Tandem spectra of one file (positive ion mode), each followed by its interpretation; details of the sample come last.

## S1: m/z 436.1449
73.0292 33 C3H5O2+
97.0291 47 C5H5O2+
130.0504 100 C5H8NO3+
226.0712 26 C10H12NO5+
238.0719 87 C11H12NO5+
256.0822 42 C11H14NO6+
274.0939 24 C11H16NO7+
286.0928 78 C12H16NO7+
304.1052 29 C12H18NO8+
418.1874 68
-> Composition C17H26NO12+; not identified further. Estimated probability 0.94. Observed at 126 s.

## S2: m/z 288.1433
85.0292 14 C4H5O2+
97.0290 9 C5H5O2+
108.0450 25 C6H6NO+
117.0553 6 C5H9O3+
126.0555 100 C6H8NO2+
127.0396 6 C6H7O3+
128.0712 11 C6H10NO2+
144.0659 8 C6H10NO3+
270.0993 7
288.1461 29 C13H22NO6+ (precursor)
-> Composition C13H22NO6+; not identified further. Estimated probability 0.95. Observed at 127 s.

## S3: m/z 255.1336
97.0291 100 C5H5O2+
127.0396 9 C6H7O3+
130.0504 17 C5H8NO3+
142.0504 16 C6H8NO3+
177.1027 14 C10H13N2O+ (loss of C2H6O3)
192.0659 10 C10H10NO3+ (loss of C2H9NO)
195.1132 10 C10H15N2O2+ (loss of C2H4O2)
237.1241 12 C12H17N2O3+ (loss of H2O)
238.0716 17
255.1358 28 C12H19N2O4+ (precursor)
-> Composition C12H19N2O4+; not identified further. Estimated probability 0.97. Observed at 128 s.

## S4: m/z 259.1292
81.0342 22 C5H5O+
97.0291 21 C5H5O2+
116.0711 12 C5H10NO2+
126.0917 17 C7H12NO+
128.0711 18 C6H10NO2+
214.1073 20
232.1188 19 C10H18NO5+ (loss of HCN)
241.1191 9 C11H17N2O4+ (loss of H2O)
242.1028 100 C11H16NO5+ (loss of NH3)
259.1286 88 C11H19N2O5+ (precursor)
-> Composition C11H19N2O5+; not identified further. Estimated probability 1.00. Observed at 128 s.

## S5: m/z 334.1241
102.0556 77 C4H8NO2+
130.0503 94 C5H8NO3+
148.0609 89 C5H10NO4+
159.0767 66 C6H11N2O3+
170.0452 64 C7H8NO4+
187.0718 100 C7H11N2O4+
205.0824 90 C7H13N2O5+
240.0872 86 C11H14NO5+ (loss of CH6N2O3)
288.1096 96
316.1425 62
-> Likely formula C12H19N3O8 ([M+H]+, ion C12H20N3O8+). Estimated probability 0.96. Observed at 128 s.

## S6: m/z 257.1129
70.0659 20 C4H8N+
84.0451 20 C4H6NO+
96.0451 19 C5H6NO+
97.0291 88 C5H5O2+
98.0324 59
197.0921 15 C9H13N2O3+ (loss of C2H4O2)
239.0732 23
239.1036 24 C11H15N2O4+ (loss of H2O)
240.0868 16 C11H14NO5+ (loss of NH3)
257.1141 100 C11H17N2O5+ (precursor)
-> Composition C11H17N2O5+; not identified further. Estimated probability 0.98. Observed at 128 s.

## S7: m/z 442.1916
72.0816 44 C4H10N+
85.0291 10 C4H5O2+
97.0290 10 C5H5O2+
118.0868 88 C5H12NO2+
130.0867 15 C6H12NO2+
196.0970 9 C10H14NO3+
216.1236 22 C10H18NO4+
234.1346 8 C10H20NO5+
244.1187 45 C11H18NO5+
262.1291 100 C11H20NO6+
-> Likely formula C17H31NO12 ([M+H]+, ion C17H32NO12+). Estimated probability 0.98. Observed at 128 s.

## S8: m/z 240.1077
85.0292 37 C4H5O2+
97.0291 40 C5H5O2+
109.0290 85 C6H5O2+
127.0395 80 C6H7O3+
145.0499 38 C6H9O4+ (loss of C2H9NO3)
176.0713 22
187.0607 100 C8H11O5+ (loss of 2 H2O + NH3)
194.0834 24
205.0713 53 C8H13O6+ (loss of H2O + NH3)
222.0766 40
-> Likely formula C8H14O7 ([M+NH4]+, ion C8H18NO7+). Estimated probability 0.99. Observed at 128 s.

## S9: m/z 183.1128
69.0343 8 C4H5O+
72.9380 3
97.9695 7
113.9643 11
123.0922 11 C7H11N2+ (loss of C2H4O2)
135.0922 9 C8H11N2+ (loss of CH4O2)
139.0871 2 C7H11N2O+ (loss of C2H4O)
141.9590 10
165.1028 55 C9H13N2O+ (loss of H2O)
183.1134 100 C9H15N2O2+ (precursor)
-> Composition C9H15N2O2+; not identified further. Estimated probability 0.97. Observed at 129 s.

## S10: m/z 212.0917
122.0969 9 C8H12N+ (loss of C2H2O4)
148.0761 10 C9H10NO+ (loss of CH2O2 + H2O)
150.0917 100 C9H12NO+ (loss of CH2O3)
194.0816 32 C10H12NO3+ (loss of H2O)
212.0916 14 C10H14NO4+ (precursor)
-> Composition C10H14NO4+; not identified further. Estimated probability 1.00. Observed at 129 s.

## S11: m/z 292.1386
84.0452 9 C4H6NO+
85.0292 5 C4H5O2+
97.0291 18 C5H5O2+
126.0555 18 C6H8NO2+
130.0503 100 C5H8NO3+
142.0504 6 C6H8NO3+
172.0610 46 C7H10NO4+
196.0609 7 C9H10NO4+ (loss of C3H12O3)
238.0718 10
292.1414 6 C12H22NO7+ (precursor)
-> Composition C12H22NO7+; not identified further. Estimated probability 0.97. Observed at 130 s.

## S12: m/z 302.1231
70.0660 15 C4H8N+
85.0292 12 C4H5O2+
97.0291 7 C5H5O2+
122.0241 6 C6H4NO2+
127.0396 8 C6H7O3+
128.0712 19 C6H10NO2+
140.0347 100 C6H6NO3+
187.0721 5
284.0777 10
284.1161 6
-> Level 4: C13H19NO7 | [M+H]+. Observed at 130 s.

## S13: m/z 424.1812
72.0815 31 C4H10N+
85.0292 24 C4H5O2+
118.0868 50 C5H12NO2+
127.0393 14 C6H7O3+
130.0868 14 C6H12NO2+
145.0499 10 C6H9O4+
196.0977 14 C10H14NO3+
216.1239 34 C10H18NO4+
244.1187 57 C11H18NO5+
262.1291 100 C11H20NO6+
-> Composition C17H30NO11+; not identified further. Estimated probability 1.00. Observed at 131 s.

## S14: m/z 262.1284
72.0816 37 C4H10N+
97.0291 9 C5H5O2+
118.0868 33 C5H12NO2+
127.0394 12 C6H7O3+
130.0867 25 C6H12NO2+
198.1129 26 C10H16NO3+ (loss of CH2O2 + H2O)
216.1237 100 C10H18NO4+ (loss of CH2O2)
234.1343 12 C10H20NO5+ (loss of CO)
244.1187 81 C11H18NO5+ (loss of H2O)
262.1291 55 C11H20NO6+ (precursor)
-> Composition C11H20NO6+; not identified further. Class: Carboxylic acids and derivatives. Estimated probability 1.00. Observed at 131 s.

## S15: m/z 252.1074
69.0341 26 C4H5O+
81.0341 26 C5H5O+
84.0814 45 C5H10N+
90.0559 42 C3H8NO2+
97.0290 38 C5H5O2+
102.0555 47 C4H8NO2+
126.0558 32 C6H8NO2+
188.0926 41 C8H14NO4+ (loss of CH2O2 + H2O)
216.0872 97 C9H14NO5+ (loss of 2 H2O)
234.0978 100 C9H16NO6+ (loss of H2O)
-> Likely formula C9H17NO7 ([M+H]+, ion C9H18NO7+). Estimated probability 0.98. Observed at 131 s.

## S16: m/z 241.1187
114.0555 10 C5H8NO2+
121.0653 4 C8H9O+
134.0968 3
144.0659 4 C6H10NO3+ (loss of C5H7NO)
152.0708 3
162.0917 45 C10H12NO+ (loss of CH5NO3)
180.1022 100 C10H14NO2+ (loss of CH3NO2)
224.0922 7 C11H14NO4+ (loss of NH3)
241.1197 3 C11H17N2O4+ (precursor)
-> Composition C11H17N2O4+; not identified further. Class: Carboxylic acids and derivatives. Estimated probability 0.99. Observed at 131 s.

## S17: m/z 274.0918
97.0290 47 C5H5O2+
109.0290 8 C6H5O2+
130.0503 100 C5H8NO3+
142.0503 18 C6H8NO3+
192.0658 18 C10H10NO3+ (loss of CH6O4)
226.0714 14 C10H12NO5+ (loss of CH4O2)
238.0716 58 C11H12NO5+ (loss of 2 H2O)
256.0816 16
256.1285 30
274.0924 72 C11H16NO7+ (precursor)
-> Composition C11H16NO7+; not identified further. Class: Carboxylic acids and derivatives. Estimated probability 0.99. Observed at 131 s.

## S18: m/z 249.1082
86.0607 22 C4H8NO+
97.0290 20 C5H5O2+
132.0659 32 C5H10NO3+
144.0659 100 C6H10NO3+
167.0823 23 C8H11N2O2+ (loss of CH6O4)
185.0926 59 C8H13N2O3+ (loss of CH2O2 + H2O)
190.0718 20 C7H12NO5+ (loss of C2H5NO)
204.0877 19 C8H14NO5+ (loss of CH3NO)
214.1079 22
232.1188 45
-> Likely formula C9H16N2O6 ([M+H]+, ion C9H17N2O6+). Class: Carboxylic acids and derivatives. Estimated probability 0.95. Observed at 132 s.

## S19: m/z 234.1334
72.0816 37 C4H10N+
85.0292 18 C4H5O2+
90.0556 27 C3H8NO2+
97.0291 31 C5H5O2+
126.0555 17 C6H8NO2+
144.0660 41 C6H10NO3+ (loss of C4H10O2)
188.0924 17 C8H14NO4+ (loss of C2H6O)
216.0882 32
216.1236 100 C10H18NO4+ (loss of H2O)
234.1340 27 C10H20NO5+ (precursor)
-> Composition C10H20NO5+; not identified further. Estimated probability 0.98. Observed at 132 s.

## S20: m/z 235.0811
69.0343 47 C4H5O+
72.0816 19
85.0292 100 C4H5O2+
97.0291 83 C5H5O2+
99.0447 21 C5H7O2+
109.0290 19 C6H5O2+
127.0395 60 C6H7O3+
145.0501 29 C6H9O4+ (loss of C3H6O3)
193.9304 21
217.1270 34
-> Tentative composition C9H15O7+. Estimated probability 0.89. Observed at 132 s.

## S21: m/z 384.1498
118.0869 15 C5H12NO2+
162.0769 10 C6H12NO4+
204.0871 14 C8H14NO5+
216.0871 15 C9H14NO5+
252.0867 10
270.0981 13 C12H16NO6+
282.0979 9 C13H16NO6+
330.1193 44 C14H20NO8+ (loss of 3 H2O)
348.1294 100 C14H22NO9+ (loss of 2 H2O)
366.1389 32
-> Likely formula C14H25NO11 ([M+H]+, ion C14H26NO11+). Estimated probability 0.99. Observed at 133 s.

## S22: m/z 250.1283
116.0712 16 C5H10NO2+
144.0660 100 C6H10NO3+
162.0765 16 C6H12NO4+ (loss of C4H8O2)
190.0715 22 C7H12NO5+ (loss of C3H8O)
204.0877 17 C8H14NO5+ (loss of C2H6O)
204.1230 12 C9H18NO4+ (loss of CH2O2)
208.0822 13 C7H14NO6+ (loss of C3H6)
214.1080 27 C10H16NO4+ (loss of 2 H2O)
232.1187 60 C10H18NO5+ (loss of H2O)
250.1293 46 C10H20NO6+ (precursor)
-> Likely formula C10H19NO6 ([M+H]+, ion C10H20NO6+). Estimated probability 0.90. Observed at 133 s.

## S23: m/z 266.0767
84.0815 14
97.0289 5 C5H5O2+
130.0867 8
176.0827 11 C9H10N3O+ (loss of C2H2O4)
178.0989 9 C9H12N3O+ (loss of C2O4)
220.0724 100 C10H10N3O3+ (loss of CH2O2)
230.1029 10
248.1138 13
248.1497 12
266.0738 19
-> Level 4: C11H12N3O5+. Observed at 133 s.

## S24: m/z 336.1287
81.0342 94 C5H5O+
144.0659 52 C6H10NO3+
170.0815 54 C8H12NO3+
174.0767 86 C7H12NO4+
216.0874 100 C9H14NO5+
258.0975 57 C11H16NO6+ (loss of C2H6O3)
270.0975 53 C12H16NO6+ (loss of CH6O3)
272.1129 69
318.1195 72 C13H20NO8+ (loss of H2O)
318.1548 84
-> Composition C13H22NO9+; not identified further. Estimated probability 0.97. Observed at 134 s.

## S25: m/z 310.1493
81.0343 32 C5H5O+
118.0868 25 C5H12NO2+
130.0867 28 C6H12NO2+
148.0971 32 C6H14NO3+
160.0973 19 C7H14NO3+
162.0768 26 C6H12NO4+
186.0763 15
226.1081 37 C11H16NO4+ (loss of CH8O4)
274.1286 83
292.1403 100 C12H22NO7+ (loss of H2O)
-> Likely formula C12H23NO8 ([M+H]+, ion C12H24NO8+). Class: Carboxylic acids and derivatives. Estimated probability 0.98. Observed at 134 s.

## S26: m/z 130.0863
70.0659 10 C4H8N+ (loss of C2H4O2)
78.9978 3
84.0451 32 C4H6NO+ (loss of C2H6O)
84.0815 100 C5H10N+ (loss of CH2O2)
130.0867 41 C6H12NO2+ (precursor)
-> Composition C6H12NO2+; not identified further. Class: Carboxylic acids and derivatives. Possibly formed in the source. Estimated probability 1.00. Observed at 134 s.

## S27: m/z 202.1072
86.0971 5 C5H12N+
88.0764 6 C4H10NO+
109.0653 17 C7H9O+ (loss of C2H7NO3)
112.0761 5 C6H10NO+ (loss of C3H6O3)
138.0917 5 C8H12NO+ (loss of CH2O2 + H2O)
142.0867 6 C7H12NO2+ (loss of C2H4O2)
156.1023 9 C8H14NO2+ (loss of CH2O2)
166.0864 5 C9H12NO2+ (loss of 2 H2O)
184.0973 23 C9H14NO3+ (loss of H2O)
202.1078 100 C9H16NO4+ (precursor)
-> Composition C9H16NO4+; not identified further. Estimated probability 1.00. Observed at 135 s.

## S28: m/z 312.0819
72.0816 14 C4H10N+
110.0718 18 C5H8N3+
118.0867 17
133.0498 9 C5H9O4+
156.0777 7 C6H10N3O2+
250.0840 8 C11H12N3O4+ (loss of CH2O3)
266.0777 96 C11H12N3O5+ (loss of CH2O2)
276.0622 9 C12H10N3O5+ (loss of 2 H2O)
294.0721 22
312.0832 100 C12H14N3O7+ (precursor)
-> Best formula C12H13N3O7 as [M+H]+; not identified further. Observed at 135 s.

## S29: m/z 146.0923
60.0564 11
86.0607 23 C4H8NO+ (loss of CH4N2O)
87.0448 40 C4H7O2+ (*CCCC(=O)O)
100.0478 3
101.0601 2
104.0712 13 C4H10NO2+ (loss of CH2N2)
111.0558 4 C5H7N2O+ (loss of H2O + NH3)
128.0821 9 C5H10N3O+ (loss of H2O)
129.0661 3 C5H9N2O2+ (loss of NH3)
146.0927 100 C5H12N3O2+ (precursor)
-> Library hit: 4-guanidinobutanoic acid; C5H11N3O2; [M+H]+; N=C(N)NCCCC(=O)O. Belongs to Organic acids and derivatives > Carboxylic acids and derivatives. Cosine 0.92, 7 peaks. Observed at 135 s.

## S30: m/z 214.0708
122.0605 7 C7H8NO+ (loss of C2H4O4)
125.0477 5
140.1074 5
150.0554 10 C8H8NO2+ (loss of CH2O2 + H2O)
152.0709 100 C8H10NO2+ (loss of CH2O3)
160.0398 5 C9H6NO2+ (loss of 3 H2O)
168.0659 20 C8H10NO3+ (loss of CH2O2)
178.0501 13 C9H8NO3+ (loss of 2 H2O)
196.0608 16 C9H10NO4+ (loss of H2O)
214.0716 70 C9H12NO5+ (precursor)
-> Composition C9H12NO5+; not identified further. Estimated probability 1.00. Observed at 136 s.

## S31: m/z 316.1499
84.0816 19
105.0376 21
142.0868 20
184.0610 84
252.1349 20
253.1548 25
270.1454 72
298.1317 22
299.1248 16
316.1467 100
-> No confident match or formula. Observed at 136 s.

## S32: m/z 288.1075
85.0291 12 C4H5O2+
97.0291 3 C5H5O2+
108.0449 28 C6H6NO+
126.0553 100 C6H8NO2+
127.0395 4 C6H7O3+
145.0500 4 C6H9O4+
288.1083 4 C12H18NO7+ (precursor)
-> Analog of 2-methyl-3-[(2S,3R,4S,5S,6R)-3,4,5-trihydroxy-6-(hydroxymethyl)oxan-2-yl]oxypyran-4-one (Cc1occc(=O)c1OC1OC(CO)C(O)C(O)C1O); mass difference -0.9840, +HN -O. Formula C12H17NO7, [M+H]+. Reads as O replaced by NH (such as acid to amide). The scaffold is a hypothesis. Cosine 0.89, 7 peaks. Observed at 137 s.

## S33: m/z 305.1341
191.0820 24 C10H11N2O2+
205.0978 4 C11H13N2O2+
209.0926 20 C10H13N2O3+ (loss of C2H8O4)
215.0824 7 C12H11N2O2+ (loss of H10O5)
227.1033 57 C10H15N2O4+ (loss of C2H6O3)
233.0928 24 C12H13N2O3+ (loss of H8O4)
251.1031 19 C12H15N2O4+ (loss of 3 H2O)
269.1139 26 C12H17N2O5+ (loss of 2 H2O)
287.1246 48 C12H19N2O6+ (loss of H2O)
305.1353 100 C12H21N2O7+ (precursor)
-> Composition C12H21N2O7+; not identified further. Class: Diazines. Estimated probability 1.00. Observed at 137 s.

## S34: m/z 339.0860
163.0189 38
171.0236 32
175.0184 37
189.0338 36
207.0455 52
231.0450 100
249.0558 84 C16H9O3+ (loss of C3H6O3)
261.0556 37 C17H9O3+ (loss of C2H6O3)
267.0660 29 C16H11O4+ (loss of C3H4O2)
321.1388 27
-> Formula only (level 4): C19H14O6, [M+H]+. Observed at 138 s.

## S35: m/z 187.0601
53.0394 9 C4H5+
69.0343 94 C4H5O+
71.0500 7 C4H7O+
81.0342 100 C5H5O+
85.0291 22 C4H5O2+
97.0291 12 C5H5O2+ (loss of C3H6O3)
99.0447 14 C5H7O2+ (loss of C3H4O3)
109.0290 73 C6H5O2+ (loss of C2H6O3)
127.0395 27 C6H7O3+ (loss of C2H4O2)
187.0600 45 C8H11O5+ (precursor)
-> Composition C8H11O5+; not identified further. Estimated probability 1.00. Observed at 138 s.
Candidates for C8H12O6 [M+H-H2O]+, with the chance of each: CC(=O)OC1C(O)C2COC(O2)C1O (24%) | CC(=O)OC1C2OCC(O2)C(O)C1O (23%) | none of these (53%)

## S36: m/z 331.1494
70.0659 18 C4H8N+
97.0292 9 C5H5O2+
150.0918 39 C9H12NO+
180.1023 11 C10H14NO2+
182.1181 16 C10H16NO2+
184.0604 12 C8H10NO4+
198.1132 20 C10H16NO3+
283.1297 43 C13H19N2O5+ (loss of CH4O2)
313.1414 28 C14H21N2O6+ (loss of H2O)
331.1523 100 C14H23N2O7+ (precursor)
-> Tentative composition C14H23N2O7+. Another ion of the same compound would help confirm this. Estimated probability 0.56. Observed at 138 s.

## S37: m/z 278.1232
116.0712 7 C5H10NO2+
128.0710 8 C6H10NO2+
214.1080 5 C10H16NO4+ (loss of CH2O2 + H2O)
232.1187 14 C10H18NO5+ (loss of CH2O2)
242.1029 32 C11H16NO5+ (loss of 2 H2O)
260.1133 100 C11H18NO6+ (loss of H2O)
261.1208 3
278.1241 8 C11H20NO7+ (precursor)
-> Composition C11H20NO7+; not identified further. Class: Carboxylic acids and derivatives. Estimated probability 1.00. Observed at 139 s.

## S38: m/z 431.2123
110.0719 34 C5H8N3+
156.0773 100 C6H10N3O2+
230.1398 28 C11H20NO4+
233.0931 26 C12H13N2O3+
251.1037 25 C12H15N2O4+
269.1129 26
347.1723 92
359.1721 27
377.1830 39 C18H25N4O5+ (loss of 3 H2O)
413.1838 31
-> Likely formula C18H30N4O8 ([M+H]+, ion C18H31N4O8+). Class: Carboxylic acids and derivatives. Estimated probability 0.91. Observed at 139 s.
Candidates for C18H30N4O8 [M+H]+, with the chance of each: CC(C)CC(NCC(=O)C(O)C(O)C(O)CO)C(=O)NC(Cc1cnc[nH]1)C(=O)O (in silico) (6%) | CCC(C)C(NCC(=O)C(O)C(O)C(O)CO)C(=O)NC(Cc1cnc[nH]1)C(=O)O (in silico) (4%) | none of these (90%)

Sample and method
Source given for the study: cereal vinegar sediment (food)
Mass spectrometer: Q Exactive HF-X
Material: cereal vinegar sediment
Extract: 80% methanol
Method: positive mode, HSS T3, Q Exactive HF-X
Title: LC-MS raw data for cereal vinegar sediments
